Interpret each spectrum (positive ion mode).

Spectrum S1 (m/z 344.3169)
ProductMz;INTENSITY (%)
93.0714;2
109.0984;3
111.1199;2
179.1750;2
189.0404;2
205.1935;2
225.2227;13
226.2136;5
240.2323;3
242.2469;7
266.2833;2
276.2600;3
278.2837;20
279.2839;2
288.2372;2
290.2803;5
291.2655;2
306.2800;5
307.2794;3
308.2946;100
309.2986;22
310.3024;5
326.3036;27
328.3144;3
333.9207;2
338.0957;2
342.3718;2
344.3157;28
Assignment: C20H42NO3+; most likely C20H41NO3 as [M+H]+. No structure assigned. RT = 5.4 min.
Peaks:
344.3157 C20H42NO3+ precursor
326.3036 C20H40NO2+ (loss of H2O)
308.2946 C20H38NO+ (loss of 2 H2O)
278.2837 C19H36N+ (loss of CH6O3)
242.2469 C15H32NO+
225.2227 C15H29O+

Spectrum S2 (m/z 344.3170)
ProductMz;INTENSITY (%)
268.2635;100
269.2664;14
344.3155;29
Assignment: C20H42NO3+; most likely C20H41NO3 as [M+H]+. No structure assigned. Class: Fatty Acyls. RT = 6.5 min.
Candidates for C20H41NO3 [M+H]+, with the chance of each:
N-[3-(2-methoxyethoxy)propyl]tetradecanamide, CCCCCCCCCCCCCC(=O)NCCCOCCOC (0.10)
not listed (0.90)
Peaks:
344.3155 C20H42NO3+ precursor
268.2635 C17H34NO+ (loss of C3H8O2)

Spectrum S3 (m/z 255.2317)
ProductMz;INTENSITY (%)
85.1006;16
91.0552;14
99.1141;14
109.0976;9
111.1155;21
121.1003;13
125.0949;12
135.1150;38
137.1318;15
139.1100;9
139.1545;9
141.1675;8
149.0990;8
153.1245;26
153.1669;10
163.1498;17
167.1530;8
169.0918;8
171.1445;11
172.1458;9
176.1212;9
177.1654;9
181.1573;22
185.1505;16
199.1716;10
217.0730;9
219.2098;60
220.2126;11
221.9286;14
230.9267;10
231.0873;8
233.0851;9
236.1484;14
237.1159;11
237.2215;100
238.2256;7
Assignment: Ion formula C16H31O2+; adduct and structure open. RT = 7.1 min.
Peaks:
237.2215 C16H29O+ (loss of H2O)
219.2098 C16H27+ (loss of 2 H2O)
199.1716 C12H23O2+ (loss of C4H8)
181.1573 C12H21O+ (loss of C4H10O)
177.1654 C13H21+ (loss of C3H10O2)
139.1100 C9H15O+
137.1318 C10H17+
125.0949 C8H13O+
121.1003 C9H13+
111.1155 C8H15+
91.0552 C7H7+
85.1006 C6H13+

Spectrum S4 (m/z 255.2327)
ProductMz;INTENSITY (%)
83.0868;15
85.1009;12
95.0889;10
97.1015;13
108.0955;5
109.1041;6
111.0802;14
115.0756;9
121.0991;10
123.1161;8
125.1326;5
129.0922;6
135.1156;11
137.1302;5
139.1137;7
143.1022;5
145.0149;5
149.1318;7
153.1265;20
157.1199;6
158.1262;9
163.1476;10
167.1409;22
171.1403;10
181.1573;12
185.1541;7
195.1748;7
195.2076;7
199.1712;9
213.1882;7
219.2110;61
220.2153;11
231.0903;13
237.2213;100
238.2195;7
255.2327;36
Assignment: Ion formula C16H31O2+; adduct and structure open. RT = 7.2 min.
Peaks:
255.2327 C16H31O2+ precursor
237.2213 C16H29O+ (loss of H2O)
219.2110 C16H27+ (loss of 2 H2O)
199.1712 C12H23O2+ (loss of C4H8)
195.1748 C13H23O+ (loss of C3H8O)
185.1541 C11H21O2+ (loss of C5H10)
181.1573 C12H21O+ (loss of C4H10O)
153.1265 C10H17O+
139.1137 C9H15O+
135.1156 C10H15+
129.0922 C7H13O2+
125.1326 C9H17+
123.1161 C9H15+
115.0756 C6H11O2+
111.0802 C7H11O+
97.1015 C7H13+
85.1009 C6H13+
83.0868 C6H11+

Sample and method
Source: Homo sapiens
Instrument: maXis
Sample metadata: method: C18 reverse phase, ESI positive, maXis; extract: ethanol-water 1:1; material: facial skin swab; clinical group: healthy
Data set: Shiseido skin samples
Keywords: skin, beauty products
